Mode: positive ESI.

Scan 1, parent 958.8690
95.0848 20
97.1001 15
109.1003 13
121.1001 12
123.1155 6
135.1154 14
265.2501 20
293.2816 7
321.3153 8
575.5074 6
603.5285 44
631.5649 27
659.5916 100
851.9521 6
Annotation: [M+NH4]+ of TG 58:3, C61H112O6 (rule-based lipid annotation). Observed at 4267 s.
Annotated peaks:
- 659.5916 C43H79O4+
- 603.5285 C39H71O4+
- 293.2816 C20H37O+
- 265.2501 C18H33O+
- 135.1154 C10H15+
- 123.1155 C9H15+
- 121.1001 C9H13+
- 109.1003 C8H13+
- 97.1001 C7H13+
- 95.0848 C7H11+

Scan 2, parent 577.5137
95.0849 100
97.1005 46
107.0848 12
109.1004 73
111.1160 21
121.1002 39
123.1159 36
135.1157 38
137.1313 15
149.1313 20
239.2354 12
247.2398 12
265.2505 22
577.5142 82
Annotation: Composition C37H69O4+; not identified further. Confidence 1.00. Observed at 4269 s.
Annotated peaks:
- 577.5142 precursor
- 265.2505 C18H33O+
- 247.2398 C18H31+
- 239.2354 C16H31O+
- 149.1313 C11H17+
- 137.1313 C10H17+
- 135.1157 C10H15+
- 123.1159 C9H15+
- 121.1002 C9H13+
- 111.1160 C8H15+
- 109.1004 C8H13+
- 107.0848 C8H11+
- 97.1005 C7H13+
- 95.0849 C7H11+

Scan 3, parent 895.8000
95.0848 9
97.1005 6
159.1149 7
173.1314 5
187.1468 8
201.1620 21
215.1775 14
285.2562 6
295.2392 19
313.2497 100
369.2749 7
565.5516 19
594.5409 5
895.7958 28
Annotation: C59H107O5+; most likely C59H106O5 as [M+H]+. No structure assigned. Class: Glycerolipids. Confidence 0.90. Observed at 4272 s.
Annotated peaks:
- 895.7958 precursor
- 565.5516 C37H73O3+
- 369.2749 C25H37O2+
- 313.2497 C22H33O+
- 295.2392 C22H31+
- 285.2562 C21H33+
- 215.1775 C16H23+
- 201.1620 C15H21+
- 187.1468 C14H19+
- 173.1314 C13H17+
- 159.1149 C12H15+
- 97.1005 C7H13+
- 95.0848 C7H11+

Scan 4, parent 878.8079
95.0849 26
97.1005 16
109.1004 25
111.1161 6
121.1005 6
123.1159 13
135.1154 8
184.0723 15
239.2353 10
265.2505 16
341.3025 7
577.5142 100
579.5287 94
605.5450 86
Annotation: [M+NH4]+ of TG 52:1, C55H104O6 (rule-based lipid annotation). Observed at 4275 s.
Annotated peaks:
- 605.5450 C39H73O4+
- 579.5287 C37H71O4+
- 577.5142 C37H69O4+
- 341.3025 C21H41O3+
- 265.2505 C18H33O+
- 239.2353 C16H31O+
- 135.1154 C10H15+
- 123.1159 C9H15+
- 121.1005 C9H13+
- 111.1161 C8H15+
- 109.1004 C8H13+
- 97.1005 C7H13+
- 95.0849 C7H11+

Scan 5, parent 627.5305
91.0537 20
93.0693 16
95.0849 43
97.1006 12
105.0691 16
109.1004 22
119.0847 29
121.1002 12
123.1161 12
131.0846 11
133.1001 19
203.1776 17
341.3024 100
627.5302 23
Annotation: C41H71O4+; most likely C41H72O5 as [M+H-H2O]+. No structure assigned. Confidence 0.95. Observed at 4290 s.
Annotated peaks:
- 627.5302 precursor
- 341.3024 C21H41O3+
- 203.1776 C15H23+
- 133.1001 C10H13+
- 131.0846 C10H11+
- 123.1161 C9H15+
- 121.1002 C9H13+
- 119.0847 C9H11+
- 109.1004 C8H13+
- 105.0691 C8H9+
- 97.1006 C7H13+
- 95.0849 C7H11+
- 93.0693 C7H9+
- 91.0537 C7H7+

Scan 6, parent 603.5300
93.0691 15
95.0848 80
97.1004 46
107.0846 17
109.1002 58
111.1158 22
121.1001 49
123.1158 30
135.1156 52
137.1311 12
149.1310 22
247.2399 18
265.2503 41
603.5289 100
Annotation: C39H71O4+; most likely C39H72O5 as [M+H-H2O]+. No structure assigned. Confidence 0.96. Observed at 4308 s.
Annotated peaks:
- 603.5289 precursor
- 265.2503 C18H33O+
- 247.2399 C18H31+
- 149.1310 C11H17+
- 137.1311 C10H17+
- 135.1156 C10H15+
- 123.1158 C9H15+
- 121.1001 C9H13+
- 111.1158 C8H15+
- 109.1002 C8H13+
- 107.0846 C8H11+
- 97.1004 C7H13+
- 95.0848 C7H11+
- 93.0691 C7H9+

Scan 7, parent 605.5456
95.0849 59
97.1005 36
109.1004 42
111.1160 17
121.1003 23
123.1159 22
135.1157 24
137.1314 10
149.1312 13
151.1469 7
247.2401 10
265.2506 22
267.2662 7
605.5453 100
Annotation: C39H73O4+; most likely C39H74O5 as [M+H-H2O]+. No structure assigned. Class: Glycerolipids. Confidence 0.95. Observed at 4312 s.
Annotated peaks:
- 605.5453 precursor
- 267.2662 C18H35O+
- 265.2506 C18H33O+
- 247.2401 C18H31+
- 151.1469 C11H19+
- 149.1312 C11H17+
- 137.1314 C10H17+
- 135.1157 C10H15+
- 123.1159 C9H15+
- 121.1003 C9H13+
- 111.1160 C8H15+
- 109.1004 C8H13+
- 97.1005 C7H13+
- 95.0849 C7H11+

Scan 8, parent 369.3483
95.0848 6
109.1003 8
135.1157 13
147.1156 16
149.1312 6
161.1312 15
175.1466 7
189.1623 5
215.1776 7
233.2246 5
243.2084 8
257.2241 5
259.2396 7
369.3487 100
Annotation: Composition C27H45+; not identified further. Confidence 1.00. Observed at 4330 s.
Annotated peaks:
- 369.3487 precursor
- 259.2396 C19H31+
- 257.2241 C19H29+
- 243.2084 C18H27+
- 233.2246 C17H29+
- 215.1776 C16H23+
- 189.1623 C14H21+
- 175.1466 C13H19+
- 161.1312 C12H17+
- 149.1312 C11H17+
- 147.1156 C11H15+
- 135.1157 C10H15+
- 109.1003 C8H13+
- 95.0848 C7H11+

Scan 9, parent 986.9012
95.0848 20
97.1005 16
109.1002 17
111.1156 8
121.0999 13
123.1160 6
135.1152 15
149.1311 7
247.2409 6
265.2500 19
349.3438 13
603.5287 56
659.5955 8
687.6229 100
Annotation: Lipid: TG 60:3 (C63H116O6, [M+NH4]+). Only the total of carbons and double bonds is known. Observed at 4331 s.
Annotated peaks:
- 687.6229 C45H83O4+
- 603.5287 C39H71O4+
- 349.3438 C24H45O+
- 265.2500 C18H33O+
- 247.2409 C18H31+
- 149.1311 C11H17+
- 135.1152 C10H15+
- 123.1160 C9H15+
- 121.0999 C9H13+
- 111.1156 C8H15+
- 109.1002 C8H13+
- 97.1005 C7H13+
- 95.0848 C7H11+

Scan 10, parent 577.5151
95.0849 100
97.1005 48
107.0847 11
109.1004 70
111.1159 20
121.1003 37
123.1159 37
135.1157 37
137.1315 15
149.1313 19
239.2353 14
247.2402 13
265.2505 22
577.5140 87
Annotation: Composition C37H69O4+; not identified further. Confidence 1.00. Observed at 4335 s.
Annotated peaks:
- 577.5140 precursor
- 265.2505 C18H33O+
- 247.2402 C18H31+
- 239.2353 C16H31O+
- 149.1313 C11H17+
- 137.1315 C10H17+
- 135.1157 C10H15+
- 123.1159 C9H15+
- 121.1003 C9H13+
- 111.1159 C8H15+
- 109.1004 C8H13+
- 107.0847 C8H11+
- 97.1005 C7H13+
- 95.0849 C7H11+

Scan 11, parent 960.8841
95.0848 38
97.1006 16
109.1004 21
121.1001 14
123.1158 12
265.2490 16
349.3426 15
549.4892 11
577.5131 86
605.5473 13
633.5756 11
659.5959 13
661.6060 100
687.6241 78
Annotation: Level 3: TG 58:2 | C61H114O6 | [M+NH4]+. Only the total of carbons and double bonds is known. Observed at 4339 s.
Annotated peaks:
- 687.6241 C45H83O4+
- 661.6060 C43H81O4+
- 633.5756 C41H77O4+
- 605.5473 C39H73O4+
- 577.5131 C37H69O4+
- 349.3426 C24H45O+
- 123.1158 C9H15+
- 121.1001 C9H13+
- 109.1004 C8H13+
- 97.1006 C7H13+
- 95.0848 C7H11+

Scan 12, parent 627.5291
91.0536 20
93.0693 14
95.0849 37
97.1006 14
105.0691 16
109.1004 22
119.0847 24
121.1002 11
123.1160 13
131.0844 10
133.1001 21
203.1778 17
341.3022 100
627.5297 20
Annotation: C41H71O4+; most likely C41H72O5 as [M+H-H2O]+. No structure assigned. Confidence 0.95. Observed at 4361 s.
Annotated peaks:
- 627.5297 precursor
- 341.3022 C21H41O3+
- 203.1778 C15H23+
- 133.1001 C10H13+
- 131.0844 C10H11+
- 123.1160 C9H15+
- 121.1002 C9H13+
- 119.0847 C9H11+
- 109.1004 C8H13+
- 105.0691 C8H9+
- 97.1006 C7H13+
- 95.0849 C7H11+
- 93.0693 C7H9+
- 91.0536 C7H7+

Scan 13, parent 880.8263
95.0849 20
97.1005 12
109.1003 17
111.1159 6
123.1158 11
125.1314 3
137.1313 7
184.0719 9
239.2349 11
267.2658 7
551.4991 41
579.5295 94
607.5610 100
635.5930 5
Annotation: Lipid: TG 52:0 (C55H106O6, [M+NH4]+). Sum composition; the individual chains are not resolved. Observed at 4371 s.
Annotated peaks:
- 635.5930 C41H79O4+
- 607.5610 C39H75O4+
- 579.5295 C37H71O4+
- 551.4991 C35H67O4+
- 267.2658 C18H35O+
- 239.2349 C16H31O+
- 137.1313 C10H17+
- 123.1158 C9H15+
- 111.1159 C8H15+
- 109.1003 C8H13+
- 97.1005 C7H13+
- 95.0849 C7H11+

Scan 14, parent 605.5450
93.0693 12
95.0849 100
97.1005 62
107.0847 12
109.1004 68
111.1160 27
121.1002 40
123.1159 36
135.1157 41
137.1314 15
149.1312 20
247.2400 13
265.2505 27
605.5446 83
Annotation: C39H73O4+; most likely C39H74O5 as [M+H-H2O]+. No structure assigned. Confidence 0.95. Observed at 4384 s.
Annotated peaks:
- 605.5446 precursor
- 265.2505 C18H33O+
- 247.2400 C18H31+
- 149.1312 C11H17+
- 137.1314 C10H17+
- 135.1157 C10H15+
- 123.1159 C9H15+
- 121.1002 C9H13+
- 111.1160 C8H15+
- 109.1004 C8H13+
- 107.0847 C8H11+
- 97.1005 C7H13+
- 95.0849 C7H11+
- 93.0693 C7H9+

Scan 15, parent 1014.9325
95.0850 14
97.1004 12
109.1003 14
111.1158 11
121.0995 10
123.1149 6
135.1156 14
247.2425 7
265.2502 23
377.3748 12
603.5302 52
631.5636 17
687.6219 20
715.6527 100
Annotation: Lipid: TG 62:3 (C65H120O6, [M+NH4]+). Observed at 4400 s.
Annotated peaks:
- 715.6527 C47H87O4+
- 687.6219 C45H83O4+
- 631.5636 C41H75O4+
- 603.5302 C39H71O4+
- 377.3748 C26H49O+
- 265.2502 C18H33O+
- 135.1156 C10H15+
- 123.1149 C9H15+
- 121.0995 C9H13+
- 111.1158 C8H15+
- 109.1003 C8H13+
- 97.1004 C7H13+
- 95.0850 C7H11+

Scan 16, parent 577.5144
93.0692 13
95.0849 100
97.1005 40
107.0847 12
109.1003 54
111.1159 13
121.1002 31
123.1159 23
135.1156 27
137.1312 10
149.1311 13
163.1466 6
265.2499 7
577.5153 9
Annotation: Composition C37H69O4+; not identified further. Confidence 1.00. Observed at 4403 s.
Annotated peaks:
- 577.5153 precursor
- 265.2499 C18H33O+
- 163.1466 C12H19+
- 149.1311 C11H17+
- 137.1312 C10H17+
- 135.1156 C10H15+
- 123.1159 C9H15+
- 121.1002 C9H13+
- 111.1159 C8H15+
- 109.1003 C8H13+
- 107.0847 C8H11+
- 97.1005 C7H13+
- 95.0849 C7H11+
- 93.0692 C7H9+

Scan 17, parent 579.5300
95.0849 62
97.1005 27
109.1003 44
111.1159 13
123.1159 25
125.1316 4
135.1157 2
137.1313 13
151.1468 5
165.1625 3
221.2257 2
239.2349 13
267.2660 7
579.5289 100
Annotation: Composition C37H71O4+; not identified further. Confidence 1.00. Observed at 4404 s.
Annotated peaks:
- 579.5289 precursor
- 267.2660 C18H35O+
- 239.2349 C16H31O+
- 165.1625 C12H21+
- 151.1468 C11H19+
- 137.1313 C10H17+
- 125.1316 C9H17+
- 123.1159 C9H15+
- 111.1159 C8H15+
- 109.1003 C8H13+
- 97.1005 C7H13+
- 95.0849 C7H11+

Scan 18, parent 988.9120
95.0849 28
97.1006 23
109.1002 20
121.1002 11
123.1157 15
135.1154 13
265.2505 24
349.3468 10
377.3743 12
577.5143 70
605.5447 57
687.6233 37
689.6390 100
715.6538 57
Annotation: Tentative composition C63H122NO6+. Observed at 4407 s.
Annotated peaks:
- 715.6538 C47H87O4+
- 689.6390 C45H85O4+
- 687.6233 C45H83O4+
- 605.5447 C39H73O4+
- 577.5143 C37H69O4+
- 377.3743 C26H49O+
- 265.2505 C18H33O+
- 135.1154 C10H15+
- 123.1157 C9H15+
- 121.1002 C9H13+
- 109.1002 C8H13+
- 97.1006 C7H13+
- 95.0849 C7H11+

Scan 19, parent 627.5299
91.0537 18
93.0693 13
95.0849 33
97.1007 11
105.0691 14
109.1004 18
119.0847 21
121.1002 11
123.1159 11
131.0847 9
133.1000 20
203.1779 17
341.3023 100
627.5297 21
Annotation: C41H71O4+; most likely C41H72O5 as [M+H-H2O]+. No structure assigned. Class: Glycerolipids. Confidence 0.95. Observed at 4422 s.
Annotated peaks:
- 627.5297 precursor
- 341.3023 C21H41O3+
- 203.1779 C15H23+
- 133.1000 C10H13+
- 131.0847 C10H11+
- 123.1159 C9H15+
- 121.1002 C9H13+
- 119.0847 C9H11+
- 109.1004 C8H13+
- 105.0691 C8H9+
- 97.1007 C7H13+
- 95.0849 C7H11+
- 93.0693 C7H9+
- 91.0537 C7H7+

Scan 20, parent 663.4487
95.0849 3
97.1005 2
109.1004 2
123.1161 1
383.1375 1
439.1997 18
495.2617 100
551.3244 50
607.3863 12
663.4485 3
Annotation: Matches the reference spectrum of Tris(2,4-di-tert-butylphenyl)phosphate. Formula C42H63O4P, ion [M+H]+, structure CC(C)(C)c1ccc(OP(=O)(Oc2ccc(C(C)(C)C)cc2C(C)(C)C)Oc2ccc(C(C)(C)C)cc2C(C)(C)C)c(C(C)(C)C)c1. Observed at 4426 s.
Annotated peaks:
- 663.4485 precursor
- 607.3863 C38H56O4P+ (loss of C4H8)
- 551.3244 C34H48O4P+
- 495.2617 C30H40O4P+
- 439.1997 C26H32O4P+
- 383.1375 C22H24O4P+

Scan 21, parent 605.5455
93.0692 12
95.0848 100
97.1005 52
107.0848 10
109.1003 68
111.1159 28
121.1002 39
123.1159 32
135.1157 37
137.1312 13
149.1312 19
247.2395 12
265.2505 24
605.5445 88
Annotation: C39H73O4+; most likely C39H74O5 as [M+H-H2O]+. No structure assigned. Confidence 0.95. Observed at 4446 s.
Annotated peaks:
- 605.5445 precursor
- 265.2505 C18H33O+
- 247.2395 C18H31+
- 149.1312 C11H17+
- 137.1312 C10H17+
- 135.1157 C10H15+
- 123.1159 C9H15+
- 121.1002 C9H13+
- 111.1159 C8H15+
- 109.1003 C8H13+
- 107.0848 C8H11+
- 97.1005 C7H13+
- 95.0848 C7H11+
- 93.0692 C7H9+

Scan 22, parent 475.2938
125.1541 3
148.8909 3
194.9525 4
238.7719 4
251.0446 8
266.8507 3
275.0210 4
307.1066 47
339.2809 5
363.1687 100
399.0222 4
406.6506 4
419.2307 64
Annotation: C28H44O4P+; most likely C28H43O4P as [M+H]+. No structure assigned. Confidence 0.97. Observed at 4465 s.
Annotated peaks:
- 419.2307 C24H36O4P+ (loss of C4H8)
- 363.1687 C20H28O4P+
- 307.1066 C16H20O4P+
- 251.0446 C12H12O4P+
Structure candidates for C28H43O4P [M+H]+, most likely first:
- bis(2,4-ditert-butylphenyl) hydrogen phosphate, CC(C)(C)c1ccc(OP(=O)(O)Oc2ccc(C(C)(C)C)cc2C(C)(C)C)c(C(C)(C)C)c1 35%
- none of these 65%

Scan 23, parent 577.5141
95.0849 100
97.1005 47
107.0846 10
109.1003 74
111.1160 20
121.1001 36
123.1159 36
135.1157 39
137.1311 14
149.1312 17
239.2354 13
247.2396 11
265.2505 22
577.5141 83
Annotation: Composition C37H69O4+; not identified further. Confidence 1.00. Observed at 4476 s.
Annotated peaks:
- 577.5141 precursor
- 265.2505 C18H33O+
- 247.2396 C18H31+
- 239.2354 C16H31O+
- 149.1312 C11H17+
- 137.1311 C10H17+
- 135.1157 C10H15+
- 123.1159 C9H15+
- 121.1001 C9H13+
- 111.1160 C8H15+
- 109.1003 C8H13+
- 107.0846 C8H11+
- 97.1005 C7H13+
- 95.0849 C7H11+

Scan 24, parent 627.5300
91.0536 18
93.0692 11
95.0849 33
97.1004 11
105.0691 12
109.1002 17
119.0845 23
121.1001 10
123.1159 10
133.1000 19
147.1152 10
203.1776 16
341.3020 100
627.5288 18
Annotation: C41H71O4+; most likely C41H72O5 as [M+H-H2O]+. No structure assigned. Class: Glycerolipids. Confidence 0.95. Observed at 4491 s.
Annotated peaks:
- 627.5288 precursor
- 341.3020 C21H41O3+
- 203.1776 C15H23+
- 147.1152 C11H15+
- 133.1000 C10H13+
- 123.1159 C9H15+
- 121.1001 C9H13+
- 119.0845 C9H11+
- 109.1002 C8H13+
- 105.0691 C8H9+
- 97.1004 C7H13+
- 95.0849 C7H11+
- 93.0692 C7H9+
- 91.0536 C7H7+

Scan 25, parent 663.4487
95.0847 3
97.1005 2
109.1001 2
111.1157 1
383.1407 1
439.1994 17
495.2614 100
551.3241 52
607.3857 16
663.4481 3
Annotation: Putatively Tris(2,4-di-tert-butylphenyl)phosphate (C42H63O4P, [M+H]+): CC(C)(C)c1ccc(OP(=O)(Oc2ccc(C(C)(C)C)cc2C(C)(C)C)Oc2ccc(C(C)(C)C)cc2C(C)(C)C)c(C(C)(C)C)c1. Observed at 4496 s.
Annotated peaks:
- 663.4481 precursor
- 607.3857 C38H56O4P+ (loss of C4H8)
- 551.3241 C34H48O4P+
- 495.2614 C30H40O4P+
- 439.1994 C26H32O4P+

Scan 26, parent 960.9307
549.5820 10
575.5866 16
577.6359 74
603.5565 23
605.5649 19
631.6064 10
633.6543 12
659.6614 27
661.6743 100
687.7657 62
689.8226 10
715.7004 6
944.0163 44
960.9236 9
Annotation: No annotation. Observed at 4498 s.

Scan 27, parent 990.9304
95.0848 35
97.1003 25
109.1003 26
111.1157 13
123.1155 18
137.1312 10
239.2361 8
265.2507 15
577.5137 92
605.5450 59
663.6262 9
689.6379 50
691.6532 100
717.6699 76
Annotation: [M+NH4]+ of TG 60:1, C63H120O6 (rule-based lipid annotation). Observed at 4501 s.
Annotated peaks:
- 717.6699 C47H89O4+
- 691.6532 C45H87O4+
- 689.6379 C45H85O4+
- 663.6262 C43H83O4+
- 605.5450 C39H73O4+
- 577.5137 C37H69O4+
- 265.2507 C18H33O+
- 239.2361 C16H31O+
- 137.1312 C10H17+
- 123.1155 C9H15+
- 111.1157 C8H15+
- 109.1003 C8H13+
- 97.1003 C7H13+
- 95.0848 C7H11+

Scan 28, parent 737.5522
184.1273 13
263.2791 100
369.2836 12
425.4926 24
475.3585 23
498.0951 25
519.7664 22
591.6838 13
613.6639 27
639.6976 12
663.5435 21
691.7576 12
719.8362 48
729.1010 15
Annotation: No annotation. Observed at 4505 s.

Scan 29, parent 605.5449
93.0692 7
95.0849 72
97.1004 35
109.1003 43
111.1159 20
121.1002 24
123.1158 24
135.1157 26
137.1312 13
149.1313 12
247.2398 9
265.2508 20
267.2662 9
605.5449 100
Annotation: C39H73O4+; most likely C39H74O5 as [M+H-H2O]+. No structure assigned. Confidence 0.95. Observed at 4506 s.
Annotated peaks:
- 605.5449 precursor
- 267.2662 C18H35O+
- 265.2508 C18H33O+
- 247.2398 C18H31+
- 149.1313 C11H17+
- 137.1312 C10H17+
- 135.1157 C10H15+
- 123.1158 C9H15+
- 121.1002 C9H13+
- 111.1159 C8H15+
- 109.1003 C8H13+
- 97.1004 C7H13+
- 95.0849 C7H11+
- 93.0692 C7H9+

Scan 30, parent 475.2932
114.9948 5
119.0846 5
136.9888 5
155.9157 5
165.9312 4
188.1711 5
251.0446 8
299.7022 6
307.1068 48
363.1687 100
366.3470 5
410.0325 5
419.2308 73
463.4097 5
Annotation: C28H44O4P+; most likely C28H43O4P as [M+H]+. No structure assigned. Confidence 0.96. Observed at 4527 s.
Annotated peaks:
- 419.2308 C24H36O4P+ (loss of C4H8)
- 363.1687 C20H28O4P+
- 307.1068 C16H20O4P+
- 251.0446 C12H12O4P+
- 119.0846 C9H11+
Structure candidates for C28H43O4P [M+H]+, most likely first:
- bis(2,4-ditert-butylphenyl) hydrogen phosphate, CC(C)(C)c1ccc(OP(=O)(O)Oc2ccc(C(C)(C)C)cc2C(C)(C)C)c(C(C)(C)C)c1 34%
- none of these 66%

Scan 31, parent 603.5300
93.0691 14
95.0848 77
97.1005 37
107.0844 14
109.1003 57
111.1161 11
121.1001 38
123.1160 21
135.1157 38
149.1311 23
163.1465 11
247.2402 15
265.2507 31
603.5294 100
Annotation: C39H71O4+; most likely C39H72O5 as [M+H-H2O]+. No structure assigned. Confidence 0.95. Observed at 4530 s.
Annotated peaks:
- 603.5294 precursor
- 265.2507 C18H33O+
- 247.2402 C18H31+
- 163.1465 C12H19+
- 149.1311 C11H17+
- 135.1157 C10H15+
- 123.1160 C9H15+
- 121.1001 C9H13+
- 111.1161 C8H15+
- 109.1003 C8H13+
- 107.0844 C8H11+
- 97.1005 C7H13+
- 95.0848 C7H11+
- 93.0691 C7H9+

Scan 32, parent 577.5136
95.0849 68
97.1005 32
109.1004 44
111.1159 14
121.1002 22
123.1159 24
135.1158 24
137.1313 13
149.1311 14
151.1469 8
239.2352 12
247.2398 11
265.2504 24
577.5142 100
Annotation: Composition C37H69O4+; not identified further. Confidence 1.00. Observed at 4533 s.
Annotated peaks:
- 577.5142 precursor
- 265.2504 C18H33O+
- 247.2398 C18H31+
- 239.2352 C16H31O+
- 151.1469 C11H19+
- 149.1311 C11H17+
- 137.1313 C10H17+
- 135.1158 C10H15+
- 123.1159 C9H15+
- 121.1002 C9H13+
- 111.1159 C8H15+
- 109.1004 C8H13+
- 97.1005 C7H13+
- 95.0849 C7H11+

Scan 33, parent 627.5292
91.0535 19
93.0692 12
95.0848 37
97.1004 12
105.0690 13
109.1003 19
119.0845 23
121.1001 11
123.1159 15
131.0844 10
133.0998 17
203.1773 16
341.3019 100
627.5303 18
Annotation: C41H71O4+; most likely C41H72O5 as [M+H-H2O]+. No structure assigned. Confidence 0.95. Observed at 4554 s.
Annotated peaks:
- 627.5303 precursor
- 341.3019 C21H41O3+
- 203.1773 C15H23+
- 133.0998 C10H13+
- 131.0844 C10H11+
- 123.1159 C9H15+
- 121.1001 C9H13+
- 119.0845 C9H11+
- 109.1003 C8H13+
- 105.0690 C8H9+
- 97.1004 C7H13+
- 95.0848 C7H11+
- 93.0692 C7H9+
- 91.0535 C7H7+

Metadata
Organism: Homo sapiens
MS platform: LTQ Orbitrap Velos
Preparation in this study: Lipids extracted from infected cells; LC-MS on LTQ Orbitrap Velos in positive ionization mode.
Run details: material: cells; strain: 2B4; method: lipidomics, positive ionization, LTQ Orbitrap Velos; time: 24 h post-infection; treatment: mock infection; dose: MOI 5
Dataset: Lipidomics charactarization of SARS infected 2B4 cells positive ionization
